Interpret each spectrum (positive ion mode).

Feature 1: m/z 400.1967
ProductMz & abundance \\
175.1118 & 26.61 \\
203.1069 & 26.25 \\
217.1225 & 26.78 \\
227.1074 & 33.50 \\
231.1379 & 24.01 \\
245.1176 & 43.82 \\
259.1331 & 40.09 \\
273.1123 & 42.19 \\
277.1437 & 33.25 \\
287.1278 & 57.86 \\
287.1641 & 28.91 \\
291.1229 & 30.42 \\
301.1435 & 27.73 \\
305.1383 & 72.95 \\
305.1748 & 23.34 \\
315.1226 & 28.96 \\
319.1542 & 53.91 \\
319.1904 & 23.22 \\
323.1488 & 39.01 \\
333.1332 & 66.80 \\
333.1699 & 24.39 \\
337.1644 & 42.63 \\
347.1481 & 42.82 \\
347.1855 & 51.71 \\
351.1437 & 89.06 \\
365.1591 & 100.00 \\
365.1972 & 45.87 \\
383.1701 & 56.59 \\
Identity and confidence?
Likely formula C19H26O8 ([M+NH4]+, ion C19H30NO8+). (p = 0.97). Retention 420 s.
Peak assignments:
- 175.1118 = C12H15O+
- 203.1069 = C13H15O2+ loss of C6H15NO6
- 217.1225 = C14H17O2+ loss of C5H13NO6
- 231.1379 = C15H19O2+ loss of C4H11NO6
- 259.1331 = C16H19O3+ loss of C3H11NO5
- 273.1123 = C16H17O4+ loss of C3H13NO4
- 277.1437 = C16H21O4+ loss of C3H9NO4
- 287.1278 = C17H19O4+ loss of C2H11NO4
- 287.1641 = C18H23O3+ loss of CH7NO5
- 291.1229 = C16H19O5+ loss of C3H11NO3
- 301.1435 = C18H21O4+ loss of CH9NO4
- 305.1383 = C17H21O5+ loss of C2H9NO3
- 305.1748 = C18H25O4+ loss of CH5NO4
- 315.1226 = C18H19O5+ loss of CH11NO3
- 319.1542 = C18H23O5+ loss of CH7NO3
- 323.1488 = C17H23O6+ loss of C2H7NO2
- 333.1332 = C18H21O6+ loss of CH9NO2
- 337.1644 = C18H25O6+ loss of CH5NO2
- 351.1437 = C18H23O7+ loss of CH7NO
- 365.1591 = C19H25O7+ loss of H2O + NH3
- 383.1701 = C19H27O8+ loss of NH3

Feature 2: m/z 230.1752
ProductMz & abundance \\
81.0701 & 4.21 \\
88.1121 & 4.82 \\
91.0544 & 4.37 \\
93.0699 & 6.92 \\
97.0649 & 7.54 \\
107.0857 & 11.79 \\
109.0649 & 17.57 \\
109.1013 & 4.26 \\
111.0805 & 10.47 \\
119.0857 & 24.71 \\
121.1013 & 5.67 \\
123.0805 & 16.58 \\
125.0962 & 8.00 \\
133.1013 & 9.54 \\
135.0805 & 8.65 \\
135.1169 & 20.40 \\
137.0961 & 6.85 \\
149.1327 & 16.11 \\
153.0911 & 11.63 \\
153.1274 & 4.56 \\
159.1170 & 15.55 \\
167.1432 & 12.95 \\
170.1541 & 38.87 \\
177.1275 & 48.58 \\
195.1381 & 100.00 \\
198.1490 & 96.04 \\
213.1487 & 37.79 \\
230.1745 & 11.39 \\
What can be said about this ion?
The ion is C12H24NO3+. (p = 1.00). Retention 420 s.
Peak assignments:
- 81.0701 = C6H9+ loss of C6H15NO3
- 91.0544 = C7H7+ loss of C5H17NO3
- 93.0699 = C7H9+ loss of C5H15NO3
- 97.0649 = C6H9O+ loss of C6H15NO2
- 107.0857 = C8H11+ loss of C4H13NO3
- 109.0649 = C7H9O+ loss of C5H15NO2
- 109.1013 = C8H13+ loss of C4H11NO3
- 111.0805 = C7H11O+ loss of C5H13NO2
- 119.0857 = C9H11+ loss of C3H13NO3
- 121.1013 = C9H13+ loss of C3H11NO3
- 123.0805 = C8H11O+ loss of C4H13NO2
- 125.0962 = C8H13O+ loss of C4H11NO2
- 133.1013 = C10H13+ loss of C2H11NO3
- 135.0805 = C9H11O+ loss of C3H13NO2
- 135.1169 = C10H15+ loss of C2H9NO3
- 137.0961 = C9H13O+ loss of C3H11NO2
- 149.1327 = C11H17+ loss of CH7NO3
- 153.0911 = C9H13O2+ loss of C3H11NO
- 153.1274 = C10H17O+ loss of C2H7NO2
- 159.1170 = C12H15+ loss of H9NO3
- 167.1432 = C11H19O+ loss of CH5NO2
- 170.1541 = C10H20NO+ loss of C2H4O2
- 177.1275 = C12H17O+ loss of 2 H2O + NH3
- 195.1381 = C12H19O2+ loss of H2O + NH3
- 198.1490 = C11H20NO2+ loss of CH4O
- 213.1487 = C12H21O3+ loss of NH3
- 230.1745 = precursor

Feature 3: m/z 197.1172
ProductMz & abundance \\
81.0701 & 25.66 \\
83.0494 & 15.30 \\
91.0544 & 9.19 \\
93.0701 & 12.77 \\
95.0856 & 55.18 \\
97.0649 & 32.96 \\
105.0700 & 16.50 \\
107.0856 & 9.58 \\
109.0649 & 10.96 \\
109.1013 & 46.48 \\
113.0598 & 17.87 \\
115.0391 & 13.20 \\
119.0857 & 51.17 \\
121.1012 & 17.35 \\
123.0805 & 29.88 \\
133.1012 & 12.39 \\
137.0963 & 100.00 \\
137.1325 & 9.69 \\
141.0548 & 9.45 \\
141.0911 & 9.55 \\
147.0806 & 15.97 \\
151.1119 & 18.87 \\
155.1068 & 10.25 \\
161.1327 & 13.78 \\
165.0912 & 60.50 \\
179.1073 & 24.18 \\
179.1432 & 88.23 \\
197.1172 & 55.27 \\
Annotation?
The ion is C11H17O3+. (p = 1.00). Retention 421 s.
Peak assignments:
- 81.0701 = C6H9+ loss of C5H8O3
- 83.0494 = C5H7O+ loss of C6H10O2
- 91.0544 = C7H7+ loss of C4H10O3
- 93.0701 = C7H9+ loss of C4H8O3
- 95.0856 = C7H11+ loss of C4H6O3
- 97.0649 = C6H9O+ loss of C5H8O2
- 105.0700 = C8H9+ loss of C3H8O3
- 107.0856 = C8H11+ loss of C3H6O3
- 109.0649 = C7H9O+ loss of C4H8O2
- 109.1013 = C8H13+ loss of C3H4O3
- 113.0598 = C6H9O2+ loss of C5H8O
- 115.0391 = C5H7O3+ loss of C6H10
- 119.0857 = C9H11+ loss of C2H6O3
- 121.1012 = C9H13+ loss of C2H4O3
- 123.0805 = C8H11O+ loss of C3H6O2
- 133.1012 = C10H13+ loss of CH2O2 + H2O
- 137.0963 = C9H13O+ loss of C2H4O2
- 141.0548 = C7H9O3+ loss of C4H8
- 141.0911 = C8H13O2+ loss of C3H4O
- 147.0806 = C10H11O+ loss of CH6O2
- 151.1119 = C10H15O+ loss of CH2O2
- 155.1068 = C9H15O2+ loss of C2H2O
- 165.0912 = C10H13O2+ loss of CH4O
- 179.1073 = C11H15O2+ loss of H2O
- 197.1172 = precursor

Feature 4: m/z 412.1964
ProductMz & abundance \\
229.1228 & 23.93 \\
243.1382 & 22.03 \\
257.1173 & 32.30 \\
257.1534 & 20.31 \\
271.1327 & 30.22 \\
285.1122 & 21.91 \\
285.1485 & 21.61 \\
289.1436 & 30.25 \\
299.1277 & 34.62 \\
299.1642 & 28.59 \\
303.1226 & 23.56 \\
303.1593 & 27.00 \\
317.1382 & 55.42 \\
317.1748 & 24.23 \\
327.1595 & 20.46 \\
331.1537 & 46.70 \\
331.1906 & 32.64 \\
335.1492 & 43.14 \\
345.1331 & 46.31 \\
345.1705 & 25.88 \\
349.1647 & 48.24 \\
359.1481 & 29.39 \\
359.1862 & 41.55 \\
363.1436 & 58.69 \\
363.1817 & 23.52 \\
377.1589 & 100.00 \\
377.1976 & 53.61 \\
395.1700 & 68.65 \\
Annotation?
Likely formula C20H26O8 ([M+NH4]+, ion C20H30NO8+). (p = 0.98). Retention 421 s.
Peak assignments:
- 229.1228 = C15H17O2+ loss of C5H13NO6
- 243.1382 = C16H19O2+ loss of C4H11NO6
- 257.1534 = C17H21O2+ loss of C3H9NO6
- 271.1327 = C17H19O3+ loss of C3H11NO5
- 285.1122 = C17H17O4+ loss of C3H13NO4
- 285.1485 = C18H21O3+ loss of C2H9NO5
- 289.1436 = C17H21O4+ loss of C3H9NO4
- 299.1277 = C18H19O4+ loss of C2H11NO4
- 299.1642 = C19H23O3+ loss of CH7NO5
- 303.1226 = C17H19O5+ loss of C3H11NO3
- 303.1593 = C18H23O4+ loss of C2H7NO4
- 317.1382 = C18H21O5+ loss of C2H9NO3
- 317.1748 = C19H25O4+ loss of CH5NO4
- 331.1537 = C19H23O5+ loss of CH7NO3
- 335.1492 = C18H23O6+ loss of C2H7NO2
- 345.1331 = C19H21O6+ loss of CH9NO2
- 349.1647 = C19H25O6+ loss of CH5NO2
- 363.1436 = C19H23O7+ loss of CH7NO
- 377.1589 = C20H25O7+ loss of H2O + NH3
- 395.1700 = C20H27O8+ loss of NH3

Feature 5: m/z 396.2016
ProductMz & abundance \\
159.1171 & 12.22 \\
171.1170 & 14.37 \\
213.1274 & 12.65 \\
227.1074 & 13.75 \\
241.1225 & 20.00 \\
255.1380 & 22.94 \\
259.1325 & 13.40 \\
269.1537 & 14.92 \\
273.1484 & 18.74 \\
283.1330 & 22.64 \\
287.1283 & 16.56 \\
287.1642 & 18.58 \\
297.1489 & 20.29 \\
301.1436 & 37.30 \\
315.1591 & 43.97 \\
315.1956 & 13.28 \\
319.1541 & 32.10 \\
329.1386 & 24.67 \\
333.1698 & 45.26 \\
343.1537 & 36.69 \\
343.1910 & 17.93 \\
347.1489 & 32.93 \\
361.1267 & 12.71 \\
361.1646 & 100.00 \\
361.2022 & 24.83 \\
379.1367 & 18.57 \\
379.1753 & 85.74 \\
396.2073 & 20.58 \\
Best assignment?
Likely formula C20H26O7 ([M+NH4]+, ion C20H30NO7+). (p = 0.97). Retention 422 s.
Peak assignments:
- 159.1171 = C12H15+
- 171.1170 = C13H15+
- 213.1274 = C15H17O+ loss of C5H13NO6
- 255.1380 = C17H19O2+ loss of C3H11NO5
- 259.1325 = C16H19O3+ loss of C4H11NO4
- 269.1537 = C18H21O2+ loss of C2H9NO5
- 273.1484 = C17H21O3+ loss of C3H9NO4
- 283.1330 = C18H19O3+ loss of C2H11NO4
- 287.1283 = C17H19O4+ loss of C3H11NO3
- 287.1642 = C18H23O3+ loss of C2H7NO4
- 297.1489 = C19H21O3+ loss of CH9NO4
- 301.1436 = C18H21O4+ loss of C2H9NO3
- 315.1591 = C19H23O4+ loss of CH7NO3
- 319.1541 = C18H23O5+ loss of C2H7NO2
- 329.1386 = C19H21O5+ loss of CH9NO2
- 333.1698 = C19H25O5+ loss of CH5NO2
- 343.1537 = C20H23O5+ loss of 2 H2O + NH3
- 347.1489 = C19H23O6+ loss of CH7NO
- 361.1646 = C20H25O6+ loss of H2O + NH3
- 379.1753 = C20H27O7+ loss of NH3

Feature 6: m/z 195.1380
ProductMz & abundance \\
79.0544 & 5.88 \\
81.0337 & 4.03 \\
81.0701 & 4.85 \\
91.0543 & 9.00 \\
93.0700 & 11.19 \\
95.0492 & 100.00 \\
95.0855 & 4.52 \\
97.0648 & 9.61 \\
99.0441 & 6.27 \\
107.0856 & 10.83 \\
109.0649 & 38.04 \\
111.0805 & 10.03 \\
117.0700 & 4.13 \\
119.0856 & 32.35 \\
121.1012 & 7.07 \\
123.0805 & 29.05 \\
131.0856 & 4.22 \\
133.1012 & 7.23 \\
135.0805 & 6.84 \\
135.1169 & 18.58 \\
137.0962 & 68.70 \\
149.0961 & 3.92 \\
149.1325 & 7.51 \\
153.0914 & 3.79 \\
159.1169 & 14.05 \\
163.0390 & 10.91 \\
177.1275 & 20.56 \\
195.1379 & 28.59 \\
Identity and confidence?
The ion is C12H19O2+. (p = 1.00). Retention 422 s.
Peak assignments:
- 79.0544 = C6H7+ loss of C6H12O2
- 81.0337 = C5H5O+ loss of C7H14O
- 81.0701 = C6H9+ loss of C6H10O2
- 91.0543 = C7H7+ loss of C5H12O2
- 93.0700 = C7H9+ loss of C5H10O2
- 95.0492 = C6H7O+ loss of C6H12O
- 95.0855 = C7H11+ loss of C5H8O2
- 97.0648 = C6H9O+ loss of C6H10O
- 99.0441 = C5H7O2+ loss of C7H12
- 107.0856 = C8H11+ loss of C4H8O2
- 109.0649 = C7H9O+ loss of C5H10O
- 111.0805 = C7H11O+ loss of C5H8O
- 117.0700 = C9H9+ loss of C3H10O2
- 119.0856 = C9H11+ loss of C3H8O2
- 121.1012 = C9H13+ loss of C3H6O2
- 123.0805 = C8H11O+ loss of C4H8O
- 131.0856 = C10H11+ loss of C2H8O2
- 133.1012 = C10H13+ loss of C2H6O2
- 135.0805 = C9H11O+ loss of C3H8O
- 135.1169 = C10H15+ loss of C2H4O2
- 137.0962 = C9H13O+ loss of C3H6O
- 149.1325 = C11H17+ loss of CH2O2
- 159.1169 = C12H15+ loss of 2 H2O
- 177.1275 = C12H17O+ loss of H2O
- 195.1379 = precursor

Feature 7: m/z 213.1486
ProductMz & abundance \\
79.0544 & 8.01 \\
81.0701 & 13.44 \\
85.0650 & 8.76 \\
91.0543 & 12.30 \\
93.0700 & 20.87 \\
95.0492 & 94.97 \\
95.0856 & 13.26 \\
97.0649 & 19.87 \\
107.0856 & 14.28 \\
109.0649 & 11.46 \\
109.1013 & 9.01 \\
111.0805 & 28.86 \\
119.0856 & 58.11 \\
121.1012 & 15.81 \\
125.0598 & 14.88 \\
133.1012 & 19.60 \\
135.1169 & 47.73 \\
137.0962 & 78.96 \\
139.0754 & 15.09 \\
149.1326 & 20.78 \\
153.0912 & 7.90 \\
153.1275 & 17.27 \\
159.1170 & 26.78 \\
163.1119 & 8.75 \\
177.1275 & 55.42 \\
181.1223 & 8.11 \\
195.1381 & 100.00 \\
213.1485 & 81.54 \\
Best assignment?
The ion is C12H21O3+. (p = 1.00). Retention 423 s.
Peak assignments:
- 79.0544 = C6H7+ loss of C6H14O3
- 81.0701 = C6H9+ loss of C6H12O3
- 85.0650 = C5H9O+ loss of C7H12O2
- 91.0543 = C7H7+ loss of C5H14O3
- 93.0700 = C7H9+ loss of C5H12O3
- 95.0492 = C6H7O+ loss of C6H14O2
- 95.0856 = C7H11+ loss of C5H10O3
- 97.0649 = C6H9O+ loss of C6H12O2
- 107.0856 = C8H11+ loss of C4H10O3
- 109.0649 = C7H9O+ loss of C5H12O2
- 109.1013 = C8H13+ loss of C4H8O3
- 111.0805 = C7H11O+ loss of C5H10O2
- 119.0856 = C9H11+ loss of C3H10O3
- 121.1012 = C9H13+ loss of C3H8O3
- 125.0598 = C7H9O2+ loss of C5H12O
- 133.1012 = C10H13+ loss of C2H8O3
- 135.1169 = C10H15+ loss of C2H6O3
- 137.0962 = C9H13O+ loss of C3H8O2
- 139.0754 = C8H11O2+ loss of C4H10O
- 149.1326 = C11H17+ loss of CH2O2 + H2O
- 153.0912 = C9H13O2+ loss of C3H8O
- 153.1275 = C10H17O+ loss of C2H4O2
- 159.1170 = C12H15+ loss of 3 H2O
- 163.1119 = C11H15O+ loss of CH6O2
- 177.1275 = C12H17O+ loss of 2 H2O
- 181.1223 = C11H17O2+ loss of CH4O
- 195.1381 = C12H19O2+ loss of H2O
- 213.1485 = precursor

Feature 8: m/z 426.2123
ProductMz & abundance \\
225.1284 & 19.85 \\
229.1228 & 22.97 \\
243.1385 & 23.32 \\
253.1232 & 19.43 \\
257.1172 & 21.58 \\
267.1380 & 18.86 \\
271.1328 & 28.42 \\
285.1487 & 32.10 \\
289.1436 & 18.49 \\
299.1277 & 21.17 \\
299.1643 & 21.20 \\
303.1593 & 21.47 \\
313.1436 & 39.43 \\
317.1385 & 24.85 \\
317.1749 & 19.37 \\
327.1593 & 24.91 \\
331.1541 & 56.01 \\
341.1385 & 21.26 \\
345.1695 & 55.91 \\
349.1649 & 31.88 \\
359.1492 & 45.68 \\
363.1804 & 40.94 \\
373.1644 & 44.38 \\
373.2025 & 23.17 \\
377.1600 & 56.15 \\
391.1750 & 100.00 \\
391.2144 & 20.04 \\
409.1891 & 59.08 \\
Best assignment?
Likely formula C21H28O8 ([M+NH4]+, ion C21H32NO8+). (p = 0.97). Retention 423 s.
Peak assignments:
- 225.1284 = C16H17O+
- 229.1228 = C15H17O2+ loss of C6H15NO6
- 243.1385 = C16H19O2+ loss of C5H13NO6
- 267.1380 = C18H19O2+ loss of C3H13NO6
- 285.1487 = C18H21O3+ loss of C3H11NO5
- 289.1436 = C17H21O4+ loss of C4H11NO4
- 299.1277 = C18H19O4+ loss of C3H13NO4
- 299.1643 = C19H23O3+ loss of C2H9NO5
- 303.1593 = C18H23O4+ loss of C3H9NO4
- 313.1436 = C19H21O4+ loss of C2H11NO4
- 317.1385 = C18H21O5+ loss of C3H11NO3
- 317.1749 = C19H25O4+ loss of C2H7NO4
- 327.1593 = C20H23O4+ loss of CH9NO4
- 331.1541 = C19H23O5+ loss of C2H9NO3
- 341.1385 = C20H21O5+ loss of CH11NO3
- 345.1695 = C20H25O5+ loss of CH7NO3
- 349.1649 = C19H25O6+ loss of C2H7NO2
- 359.1492 = C20H23O6+ loss of CH9NO2
- 363.1804 = C20H27O6+ loss of CH5NO2
- 373.1644 = C21H25O6+ loss of 2 H2O + NH3
- 377.1600 = C20H25O7+ loss of CH7NO
- 391.1750 = C21H27O7+ loss of H2O + NH3

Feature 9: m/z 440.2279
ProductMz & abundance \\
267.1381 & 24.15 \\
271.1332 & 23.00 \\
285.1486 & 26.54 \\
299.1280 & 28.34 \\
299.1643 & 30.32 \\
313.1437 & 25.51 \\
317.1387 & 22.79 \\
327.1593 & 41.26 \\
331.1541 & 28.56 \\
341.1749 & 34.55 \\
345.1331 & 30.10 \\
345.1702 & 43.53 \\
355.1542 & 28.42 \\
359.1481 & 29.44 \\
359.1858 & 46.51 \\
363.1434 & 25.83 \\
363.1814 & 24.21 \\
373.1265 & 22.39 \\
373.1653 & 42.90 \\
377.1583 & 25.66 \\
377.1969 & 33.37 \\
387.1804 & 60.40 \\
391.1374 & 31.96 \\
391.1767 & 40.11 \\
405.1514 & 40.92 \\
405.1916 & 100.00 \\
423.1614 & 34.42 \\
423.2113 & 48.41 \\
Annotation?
Likely formula C22H30O8 ([M+NH4]+, ion C22H34NO8+). (p = 0.96). Retention 424 s.
Peak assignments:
- 299.1643 = C19H23O3+ loss of C3H11NO5
- 313.1437 = C19H21O4+ loss of C3H13NO4
- 327.1593 = C20H23O4+ loss of C2H11NO4
- 331.1541 = C19H23O5+ loss of C3H11NO3
- 341.1749 = C21H25O4+ loss of CH9NO4
- 345.1331 = C19H21O6+ loss of C3H13NO2
- 345.1702 = C20H25O5+ loss of C2H9NO3
- 355.1542 = C21H23O5+ loss of CH11NO3
- 359.1858 = C21H27O5+ loss of CH7NO3
- 363.1434 = C19H23O7+ loss of C3H11NO
- 363.1814 = C20H27O6+ loss of C2H7NO2
- 373.1653 = C21H25O6+ loss of CH9NO2
- 377.1969 = C21H29O6+ loss of CH5NO2
- 387.1804 = C22H27O6+ loss of 2 H2O + NH3
- 405.1916 = C22H29O7+ loss of H2O + NH3

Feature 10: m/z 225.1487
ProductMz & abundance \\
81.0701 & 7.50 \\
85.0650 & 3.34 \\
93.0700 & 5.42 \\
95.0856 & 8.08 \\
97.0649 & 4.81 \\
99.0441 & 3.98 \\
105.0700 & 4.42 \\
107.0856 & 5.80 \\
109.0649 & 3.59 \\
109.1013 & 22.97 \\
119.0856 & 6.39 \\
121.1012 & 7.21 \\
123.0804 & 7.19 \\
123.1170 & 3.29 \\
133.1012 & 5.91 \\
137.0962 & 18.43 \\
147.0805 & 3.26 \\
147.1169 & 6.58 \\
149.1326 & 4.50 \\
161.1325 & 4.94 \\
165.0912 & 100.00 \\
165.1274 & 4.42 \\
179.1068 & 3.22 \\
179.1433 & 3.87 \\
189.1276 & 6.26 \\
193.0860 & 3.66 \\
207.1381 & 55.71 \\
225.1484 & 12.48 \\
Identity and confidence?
Likely formula C13H20O3 ([M+H]+, ion C13H21O3+). (p = 0.84). Retention 424 s.
Peak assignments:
- 81.0701 = C6H9+ loss of C7H12O3
- 93.0700 = C7H9+ loss of C6H12O3
- 95.0856 = C7H11+ loss of C6H10O3
- 97.0649 = C6H9O+ loss of C7H12O2
- 105.0700 = C8H9+ loss of C5H12O3
- 107.0856 = C8H11+ loss of C5H10O3
- 109.1013 = C8H13+ loss of C5H8O3
- 119.0856 = C9H11+ loss of C4H10O3
- 121.1012 = C9H13+ loss of C4H8O3
- 123.0804 = C8H11O+ loss of C5H10O2
- 133.1012 = C10H13+ loss of C3H8O3
- 137.0962 = C9H13O+ loss of C4H8O2
- 147.1169 = C11H15+ loss of C2H6O3
- 149.1326 = C11H17+ loss of C2H4O3
- 161.1325 = C12H17+ loss of CH2O2 + H2O
- 165.0912 = C10H13O2+ loss of C3H8O
- 165.1274 = C11H17O+ loss of C2H4O2
- 189.1276 = C13H17O+ loss of 2 H2O
- 207.1381 = C13H19O2+ loss of H2O
- 225.1484 = precursor

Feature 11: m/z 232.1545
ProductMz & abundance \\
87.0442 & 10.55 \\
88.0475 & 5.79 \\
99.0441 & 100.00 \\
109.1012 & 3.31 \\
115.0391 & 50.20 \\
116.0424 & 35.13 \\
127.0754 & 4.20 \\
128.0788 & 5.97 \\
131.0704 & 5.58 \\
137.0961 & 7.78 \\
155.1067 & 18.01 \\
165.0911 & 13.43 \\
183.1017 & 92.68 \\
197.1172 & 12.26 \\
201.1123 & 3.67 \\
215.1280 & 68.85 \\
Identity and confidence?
The ion is C11H22NO4+. (p = 1.00). Retention 426 s.
Peak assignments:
- 87.0442 = C4H7O2+ loss of C7H15NO2
- 99.0441 = C5H7O2+ loss of C6H15NO2
- 115.0391 = C5H7O3+ loss of C6H15NO
- 127.0754 = C7H11O2+ loss of C4H11NO2
- 131.0704 = C6H11O3+ loss of C5H11NO
- 137.0961 = C9H13O+ loss of C2H9NO3
- 155.1067 = C9H15O2+ loss of C2H7NO2
- 165.0911 = C10H13O2+ loss of CH9NO2
- 183.1017 = C10H15O3+ loss of CH7NO
- 197.1172 = C11H17O3+ loss of H2O + NH3
- 215.1280 = C11H19O4+ loss of NH3

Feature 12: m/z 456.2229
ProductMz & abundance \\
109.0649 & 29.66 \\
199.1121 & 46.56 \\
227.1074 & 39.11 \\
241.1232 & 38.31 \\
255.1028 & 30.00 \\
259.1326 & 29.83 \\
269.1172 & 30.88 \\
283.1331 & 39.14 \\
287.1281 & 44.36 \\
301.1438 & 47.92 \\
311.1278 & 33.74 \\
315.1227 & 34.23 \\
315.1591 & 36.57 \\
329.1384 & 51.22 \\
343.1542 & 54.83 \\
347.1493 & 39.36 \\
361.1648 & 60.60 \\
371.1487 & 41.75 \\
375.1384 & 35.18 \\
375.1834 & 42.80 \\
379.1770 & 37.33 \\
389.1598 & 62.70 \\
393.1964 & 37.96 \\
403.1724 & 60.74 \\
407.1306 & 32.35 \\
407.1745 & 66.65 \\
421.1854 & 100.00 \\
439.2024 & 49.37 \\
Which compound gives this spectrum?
Likely formula C22H30O9 ([M+NH4]+, ion C22H34NO9+). (p = 0.97). Retention 428 s.
Peak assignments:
- 109.0649 = C7H9O+
- 199.1121 = C14H15O+
- 227.1074 = C15H15O2+
- 241.1232 = C16H17O2+
- 259.1326 = C16H19O3+ loss of C6H15NO6
- 311.1278 = C19H19O4+ loss of C3H15NO5
- 315.1591 = C19H23O4+ loss of C3H11NO5
- 329.1384 = C19H21O5+ loss of C3H13NO4
- 343.1542 = C20H23O5+ loss of C2H11NO4
- 347.1493 = C19H23O6+ loss of C3H11NO3
- 361.1648 = C20H25O6+ loss of C2H9NO3
- 371.1487 = C21H23O6+ loss of CH11NO3
- 389.1598 = C21H25O7+ loss of CH9NO2
- 421.1854 = C22H29O8+ loss of H2O + NH3

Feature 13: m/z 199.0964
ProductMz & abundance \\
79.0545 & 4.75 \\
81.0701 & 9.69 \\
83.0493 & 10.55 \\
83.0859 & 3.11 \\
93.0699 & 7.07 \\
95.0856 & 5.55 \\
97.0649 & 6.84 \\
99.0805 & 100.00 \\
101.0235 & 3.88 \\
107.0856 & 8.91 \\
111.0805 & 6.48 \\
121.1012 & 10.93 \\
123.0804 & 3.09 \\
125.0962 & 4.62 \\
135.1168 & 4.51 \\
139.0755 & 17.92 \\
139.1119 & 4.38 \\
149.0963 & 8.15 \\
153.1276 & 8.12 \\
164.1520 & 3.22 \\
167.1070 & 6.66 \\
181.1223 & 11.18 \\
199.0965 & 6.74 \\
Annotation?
The ion is C10H15O4+. (p = 0.99). Retention 430 s.
Peak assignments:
- 79.0545 = C6H7+ loss of C4H8O4
- 81.0701 = C6H9+ loss of C4H6O4
- 83.0493 = C5H7O+ loss of C5H8O3
- 93.0699 = C7H9+ loss of C3H6O4
- 95.0856 = C7H11+ loss of C3H4O4
- 97.0649 = C6H9O+ loss of C4H6O3
- 99.0805 = C6H11O+ loss of C4H4O3
- 107.0856 = C8H11+ loss of C2H4O4
- 111.0805 = C7H11O+ loss of C3H4O3
- 121.1012 = C9H13+ loss of CH2O4
- 125.0962 = C8H13O+ loss of C2H2O3
- 139.0755 = C8H11O2+ loss of C2H4O2
- 199.0965 = precursor

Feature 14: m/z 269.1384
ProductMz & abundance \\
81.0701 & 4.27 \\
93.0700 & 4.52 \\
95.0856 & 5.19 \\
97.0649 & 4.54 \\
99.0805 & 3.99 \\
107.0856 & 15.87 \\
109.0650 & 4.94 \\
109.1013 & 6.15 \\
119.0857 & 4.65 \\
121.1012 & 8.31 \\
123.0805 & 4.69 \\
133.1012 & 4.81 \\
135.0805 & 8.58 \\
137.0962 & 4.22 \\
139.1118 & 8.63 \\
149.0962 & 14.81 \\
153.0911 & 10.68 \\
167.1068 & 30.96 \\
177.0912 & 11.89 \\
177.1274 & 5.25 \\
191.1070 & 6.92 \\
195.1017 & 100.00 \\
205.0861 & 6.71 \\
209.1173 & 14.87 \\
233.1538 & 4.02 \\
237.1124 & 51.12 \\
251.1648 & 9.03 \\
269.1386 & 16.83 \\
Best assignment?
The ion is C14H21O5+. (p = 1.00). Retention 430 s.
Peak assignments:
- 81.0701 = C6H9+ loss of C8H12O5
- 93.0700 = C7H9+ loss of C7H12O5
- 95.0856 = C7H11+ loss of C7H10O5
- 97.0649 = C6H9O+ loss of C8H12O4
- 107.0856 = C8H11+ loss of C6H10O5
- 109.0650 = C7H9O+ loss of C7H12O4
- 109.1013 = C8H13+ loss of C6H8O5
- 119.0857 = C9H11+ loss of C5H10O5
- 121.1012 = C9H13+ loss of C5H8O5
- 123.0805 = C8H11O+ loss of C6H10O4
- 133.1012 = C10H13+ loss of C4H8O5
- 135.0805 = C9H11O+ loss of C5H10O4
- 137.0962 = C9H13O+ loss of C5H8O4
- 139.1118 = C9H15O+ loss of C5H6O4
- 149.0962 = C10H13O+ loss of C4H8O4
- 153.0911 = C9H13O2+ loss of C5H8O3
- 167.1068 = C10H15O2+ loss of C4H6O3
- 177.0912 = C11H13O2+ loss of C3H8O3
- 177.1274 = C12H17O+ loss of C2H4O4
- 191.1070 = C12H15O2+ loss of C2H6O3
- 195.1017 = C11H15O3+ loss of C3H6O2
- 205.0861 = C12H13O3+ loss of C2H8O2
- 209.1173 = C12H17O3+ loss of C2H4O2
- 237.1124 = C13H17O4+ loss of CH4O
- 269.1386 = precursor

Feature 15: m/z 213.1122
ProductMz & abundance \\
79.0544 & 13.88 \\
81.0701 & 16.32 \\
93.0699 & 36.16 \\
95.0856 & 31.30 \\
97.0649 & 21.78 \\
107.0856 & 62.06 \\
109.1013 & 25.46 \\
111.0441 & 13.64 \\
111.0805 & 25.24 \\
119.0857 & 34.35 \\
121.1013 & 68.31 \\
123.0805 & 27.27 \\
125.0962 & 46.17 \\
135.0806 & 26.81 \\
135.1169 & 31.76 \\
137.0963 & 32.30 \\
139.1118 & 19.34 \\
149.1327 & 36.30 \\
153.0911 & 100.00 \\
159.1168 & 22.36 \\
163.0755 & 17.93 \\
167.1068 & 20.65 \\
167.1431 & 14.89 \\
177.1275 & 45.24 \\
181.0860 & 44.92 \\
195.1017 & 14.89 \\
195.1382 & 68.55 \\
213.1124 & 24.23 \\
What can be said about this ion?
The ion is C11H17O4+. Possibly formed in the source. (p = 0.99). Retention 431 s.
Peak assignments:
- 79.0544 = C6H7+ loss of C5H10O4
- 81.0701 = C6H9+ loss of C5H8O4
- 93.0699 = C7H9+ loss of C4H8O4
- 95.0856 = C7H11+ loss of C4H6O4
- 97.0649 = C6H9O+ loss of C5H8O3
- 107.0856 = C8H11+ loss of C3H6O4
- 109.1013 = C8H13+ loss of C3H4O4
- 111.0441 = C6H7O2+ loss of C5H10O2
- 111.0805 = C7H11O+ loss of C4H6O3
- 119.0857 = C9H11+ loss of C2H6O4
- 121.1013 = C9H13+ loss of C2H4O4
- 123.0805 = C8H11O+ loss of C3H6O3
- 125.0962 = C8H13O+ loss of C3H4O3
- 135.0806 = C9H11O+ loss of C2H6O3
- 135.1169 = C10H15+ loss of CH2O4
- 137.0963 = C9H13O+ loss of C2H4O3
- 139.1118 = C9H15O+ loss of C2H2O3
- 153.0911 = C9H13O2+ loss of C2H4O2
- 163.0755 = C10H11O2+ loss of CH6O2
- 167.1068 = C10H15O2+ loss of CH2O2
- 181.0860 = C10H13O3+ loss of CH4O
- 195.1017 = C11H15O3+ loss of H2O
- 213.1124 = precursor

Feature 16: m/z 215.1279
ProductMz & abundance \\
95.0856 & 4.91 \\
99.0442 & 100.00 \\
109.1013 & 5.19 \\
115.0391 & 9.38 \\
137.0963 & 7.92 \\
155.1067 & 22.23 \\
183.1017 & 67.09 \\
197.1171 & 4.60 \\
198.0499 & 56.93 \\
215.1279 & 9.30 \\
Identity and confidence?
Likely formula C11H18O4 ([M+H]+, ion C11H19O4+). (p = 0.94). Retention 432 s.
Peak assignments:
- 95.0856 = C7H11+ loss of C4H8O4
- 99.0442 = C5H7O2+ loss of C6H12O2
- 109.1013 = C8H13+ loss of C3H6O4
- 115.0391 = C5H7O3+ loss of C6H12O
- 137.0963 = C9H13O+ loss of C2H6O3
- 155.1067 = C9H15O2+ loss of C2H4O2
- 183.1017 = C10H15O3+ loss of CH4O
- 197.1171 = C11H17O3+ loss of H2O
- 215.1279 = precursor

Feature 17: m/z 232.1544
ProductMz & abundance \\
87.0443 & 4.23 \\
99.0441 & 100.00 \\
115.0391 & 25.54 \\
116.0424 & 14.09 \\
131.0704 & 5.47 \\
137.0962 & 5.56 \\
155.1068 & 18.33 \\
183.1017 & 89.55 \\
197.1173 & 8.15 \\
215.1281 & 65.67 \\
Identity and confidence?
The ion is C11H22NO4+. (p = 1.00). Retention 432 s.
Peak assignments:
- 87.0443 = C4H7O2+ loss of C7H15NO2
- 99.0441 = C5H7O2+ loss of C6H15NO2
- 115.0391 = C5H7O3+ loss of C6H15NO
- 131.0704 = C6H11O3+ loss of C5H11NO
- 137.0962 = C9H13O+ loss of C2H9NO3
- 155.1068 = C9H15O2+ loss of C2H7NO2
- 183.1017 = C10H15O3+ loss of CH7NO
- 197.1173 = C11H17O3+ loss of H2O + NH3
- 215.1281 = C11H19O4+ loss of NH3

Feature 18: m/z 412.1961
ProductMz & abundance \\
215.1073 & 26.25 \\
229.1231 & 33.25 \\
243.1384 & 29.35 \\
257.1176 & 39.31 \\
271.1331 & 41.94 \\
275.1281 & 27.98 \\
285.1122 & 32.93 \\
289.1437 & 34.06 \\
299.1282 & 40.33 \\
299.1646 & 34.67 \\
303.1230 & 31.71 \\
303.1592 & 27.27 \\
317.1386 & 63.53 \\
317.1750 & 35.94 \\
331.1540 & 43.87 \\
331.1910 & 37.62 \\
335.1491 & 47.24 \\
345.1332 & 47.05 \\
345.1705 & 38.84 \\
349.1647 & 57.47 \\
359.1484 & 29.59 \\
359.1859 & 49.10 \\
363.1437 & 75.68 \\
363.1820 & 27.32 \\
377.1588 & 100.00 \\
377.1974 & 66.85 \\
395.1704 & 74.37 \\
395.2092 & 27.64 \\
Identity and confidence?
Likely formula C20H26O8 ([M+NH4]+, ion C20H30NO8+). (p = 0.97). Retention 432 s.
Peak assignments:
- 215.1073 = C14H15O2+ loss of C6H15NO6
- 229.1231 = C15H17O2+ loss of C5H13NO6
- 243.1384 = C16H19O2+ loss of C4H11NO6
- 271.1331 = C17H19O3+ loss of C3H11NO5
- 275.1281 = C16H19O4+ loss of C4H11NO4
- 285.1122 = C17H17O4+ loss of C3H13NO4
- 289.1437 = C17H21O4+ loss of C3H9NO4
- 299.1282 = C18H19O4+ loss of C2H11NO4
- 299.1646 = C19H23O3+ loss of CH7NO5
- 303.1230 = C17H19O5+ loss of C3H11NO3
- 303.1592 = C18H23O4+ loss of C2H7NO4
- 317.1386 = C18H21O5+ loss of C2H9NO3
- 317.1750 = C19H25O4+ loss of CH5NO4
- 331.1540 = C19H23O5+ loss of CH7NO3
- 335.1491 = C18H23O6+ loss of C2H7NO2
- 345.1332 = C19H21O6+ loss of CH9NO2
- 349.1647 = C19H25O6+ loss of CH5NO2
- 359.1484 = C20H23O6+ loss of 2 H2O + NH3
- 363.1437 = C19H23O7+ loss of CH7NO
- 377.1588 = C20H25O7+ loss of H2O + NH3
- 395.1704 = C20H27O8+ loss of NH3

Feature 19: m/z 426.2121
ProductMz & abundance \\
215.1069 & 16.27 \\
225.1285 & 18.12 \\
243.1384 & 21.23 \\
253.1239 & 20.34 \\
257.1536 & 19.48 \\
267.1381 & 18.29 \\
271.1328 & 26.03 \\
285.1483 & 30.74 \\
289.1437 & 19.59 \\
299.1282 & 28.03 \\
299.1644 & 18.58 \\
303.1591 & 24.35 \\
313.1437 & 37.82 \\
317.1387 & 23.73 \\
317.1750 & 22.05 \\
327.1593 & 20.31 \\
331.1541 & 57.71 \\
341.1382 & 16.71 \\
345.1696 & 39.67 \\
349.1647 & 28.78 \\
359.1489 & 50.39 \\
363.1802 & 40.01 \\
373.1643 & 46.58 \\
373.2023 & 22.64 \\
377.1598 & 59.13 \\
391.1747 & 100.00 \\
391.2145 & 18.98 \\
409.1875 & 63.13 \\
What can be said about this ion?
Likely formula C21H28O8 ([M+NH4]+, ion C21H32NO8+). (p = 0.96). Retention 433 s.
Peak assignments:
- 215.1069 = C14H15O2+
- 225.1285 = C16H17O+
- 243.1384 = C16H19O2+ loss of C5H13NO6
- 257.1536 = C17H21O2+ loss of C4H11NO6
- 267.1381 = C18H19O2+ loss of C3H13NO6
- 285.1483 = C18H21O3+ loss of C3H11NO5
- 289.1437 = C17H21O4+ loss of C4H11NO4
- 299.1282 = C18H19O4+ loss of C3H13NO4
- 299.1644 = C19H23O3+ loss of C2H9NO5
- 303.1591 = C18H23O4+ loss of C3H9NO4
- 313.1437 = C19H21O4+ loss of C2H11NO4
- 317.1387 = C18H21O5+ loss of C3H11NO3
- 317.1750 = C19H25O4+ loss of C2H7NO4
- 327.1593 = C20H23O4+ loss of CH9NO4
- 331.1541 = C19H23O5+ loss of C2H9NO3
- 341.1382 = C20H21O5+ loss of CH11NO3
- 345.1696 = C20H25O5+ loss of CH7NO3
- 349.1647 = C19H25O6+ loss of C2H7NO2
- 359.1489 = C20H23O6+ loss of CH9NO2
- 363.1802 = C20H27O6+ loss of CH5NO2
- 373.1643 = C21H25O6+ loss of 2 H2O + NH3
- 377.1598 = C20H25O7+ loss of CH7NO
- 391.1747 = C21H27O7+ loss of H2O + NH3

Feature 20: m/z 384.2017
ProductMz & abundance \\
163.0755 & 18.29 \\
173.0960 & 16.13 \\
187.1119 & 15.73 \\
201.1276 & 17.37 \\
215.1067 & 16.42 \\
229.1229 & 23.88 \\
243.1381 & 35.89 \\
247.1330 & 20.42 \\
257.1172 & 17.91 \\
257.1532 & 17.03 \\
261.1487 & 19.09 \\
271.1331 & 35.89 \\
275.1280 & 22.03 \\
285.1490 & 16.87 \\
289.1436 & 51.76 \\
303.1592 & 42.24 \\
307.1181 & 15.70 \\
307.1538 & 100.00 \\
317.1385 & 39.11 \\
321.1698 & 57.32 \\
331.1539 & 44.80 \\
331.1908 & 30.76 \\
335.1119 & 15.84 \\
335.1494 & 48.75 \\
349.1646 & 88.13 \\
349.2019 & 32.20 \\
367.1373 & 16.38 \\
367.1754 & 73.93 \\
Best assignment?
Likely formula C19H26O7 ([M+NH4]+, ion C19H30NO7+). (p = 0.97). Retention 436 s.
Peak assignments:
- 163.0755 = C10H11O2+
- 173.0960 = C12H13O+
- 187.1119 = C13H15O+ loss of C6H15NO6
- 201.1276 = C14H17O+ loss of C5H13NO6
- 243.1381 = C16H19O2+ loss of C3H11NO5
- 247.1330 = C15H19O3+ loss of C4H11NO4
- 257.1172 = C16H17O3+ loss of C3H13NO4
- 257.1532 = C17H21O2+ loss of C2H9NO5
- 261.1487 = C16H21O3+ loss of C3H9NO4
- 271.1331 = C17H19O3+ loss of C2H11NO4
- 275.1280 = C16H19O4+ loss of C3H11NO3
- 285.1490 = C18H21O3+ loss of CH9NO4
- 289.1436 = C17H21O4+ loss of C2H9NO3
- 303.1592 = C18H23O4+ loss of CH7NO3
- 307.1181 = C16H19O6+ loss of C3H11NO
- 307.1538 = C17H23O5+ loss of C2H7NO2
- 317.1385 = C18H21O5+ loss of CH9NO2
- 321.1698 = C18H25O5+ loss of CH5NO2
- 331.1539 = C19H23O5+ loss of 2 H2O + NH3
- 335.1494 = C18H23O6+ loss of CH7NO
- 349.1646 = C19H25O6+ loss of H2O + NH3
- 367.1754 = C19H27O7+ loss of NH3

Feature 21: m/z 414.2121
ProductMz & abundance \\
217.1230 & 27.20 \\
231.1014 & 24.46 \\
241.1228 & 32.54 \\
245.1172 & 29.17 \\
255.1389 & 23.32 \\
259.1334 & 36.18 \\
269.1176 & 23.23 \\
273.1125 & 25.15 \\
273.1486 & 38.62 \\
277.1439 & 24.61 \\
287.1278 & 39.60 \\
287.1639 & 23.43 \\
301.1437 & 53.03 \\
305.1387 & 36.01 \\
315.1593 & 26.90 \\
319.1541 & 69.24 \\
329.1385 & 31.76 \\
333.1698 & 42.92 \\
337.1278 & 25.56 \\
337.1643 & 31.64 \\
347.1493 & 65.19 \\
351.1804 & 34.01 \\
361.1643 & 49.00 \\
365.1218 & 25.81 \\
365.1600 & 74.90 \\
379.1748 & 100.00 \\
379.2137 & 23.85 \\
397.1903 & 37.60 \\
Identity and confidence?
Likely formula C20H28O8 ([M+NH4]+, ion C20H32NO8+). (p = 0.98). Retention 438 s.
Peak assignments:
- 217.1230 = C14H17O2+ loss of C6H15NO6
- 255.1389 = C17H19O2+ loss of C3H13NO6
- 269.1176 = C17H17O3+ loss of C3H15NO5
- 273.1486 = C17H21O3+ loss of C3H11NO5
- 277.1439 = C16H21O4+ loss of C4H11NO4
- 287.1278 = C17H19O4+ loss of C3H13NO4
- 287.1639 = C18H23O3+ loss of C2H9NO5
- 301.1437 = C18H21O4+ loss of C2H11NO4
- 305.1387 = C17H21O5+ loss of C3H11NO3
- 315.1593 = C19H23O4+ loss of CH9NO4
- 319.1541 = C18H23O5+ loss of C2H9NO3
- 329.1385 = C19H21O5+ loss of CH11NO3
- 333.1698 = C19H25O5+ loss of CH7NO3
- 337.1278 = C17H21O7+ loss of C3H11NO
- 337.1643 = C18H25O6+ loss of C2H7NO2
- 347.1493 = C19H23O6+ loss of CH9NO2
- 351.1804 = C19H27O6+ loss of CH5NO2
- 361.1643 = C20H25O6+ loss of 2 H2O + NH3
- 365.1600 = C19H25O7+ loss of CH7NO
- 379.1748 = C20H27O7+ loss of H2O + NH3

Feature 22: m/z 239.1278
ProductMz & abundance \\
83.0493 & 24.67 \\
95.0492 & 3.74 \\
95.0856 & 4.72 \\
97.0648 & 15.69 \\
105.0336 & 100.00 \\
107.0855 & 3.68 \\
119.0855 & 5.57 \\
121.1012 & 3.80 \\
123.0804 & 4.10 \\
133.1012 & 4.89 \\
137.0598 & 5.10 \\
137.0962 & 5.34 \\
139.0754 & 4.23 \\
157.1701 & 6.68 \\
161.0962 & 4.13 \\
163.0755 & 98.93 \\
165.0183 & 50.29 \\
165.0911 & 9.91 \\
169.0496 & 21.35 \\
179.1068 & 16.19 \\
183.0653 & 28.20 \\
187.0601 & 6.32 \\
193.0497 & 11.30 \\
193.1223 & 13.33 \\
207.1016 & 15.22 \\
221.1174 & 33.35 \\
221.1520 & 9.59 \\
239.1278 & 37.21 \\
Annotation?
Likely formula C13H18O4 ([M+H]+, ion C13H19O4+). (p = 0.90). Retention 439 s.
Peak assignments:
- 83.0493 = C5H7O+ loss of C8H12O3
- 95.0856 = C7H11+ loss of C6H8O4
- 97.0648 = C6H9O+ loss of C7H10O3
- 105.0336 = C7H5O+ loss of C6H14O3
- 119.0855 = C9H11+ loss of C4H8O4
- 123.0804 = C8H11O+ loss of C5H8O3
- 133.1012 = C10H13+ loss of C3H6O4
- 137.0598 = C8H9O2+ loss of C5H10O2
- 137.0962 = C9H13O+ loss of C4H6O3
- 139.0754 = C8H11O2+ loss of C5H8O2
- 161.0962 = C11H13O+ loss of C2H6O3
- 163.0755 = C10H11O2+ loss of C3H8O2
- 165.0911 = C10H13O2+ loss of C3H6O2
- 169.0496 = C8H9O4+ loss of C5H10
- 179.1068 = C11H15O2+ loss of C2H4O2
- 183.0653 = C9H11O4+ loss of C4H8
- 193.1223 = C12H17O2+ loss of CH2O2
- 207.1016 = C12H15O3+ loss of CH4O
- 221.1174 = C13H17O3+ loss of H2O
- 239.1278 = precursor

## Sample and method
Source given for the study: Ocean Environmental Samples
MS platform: Q Exactive
This injection: method: Q Exactive LC-MS
Study: 220420 PlumesBlooms EnvMetabOrbi
MassIVE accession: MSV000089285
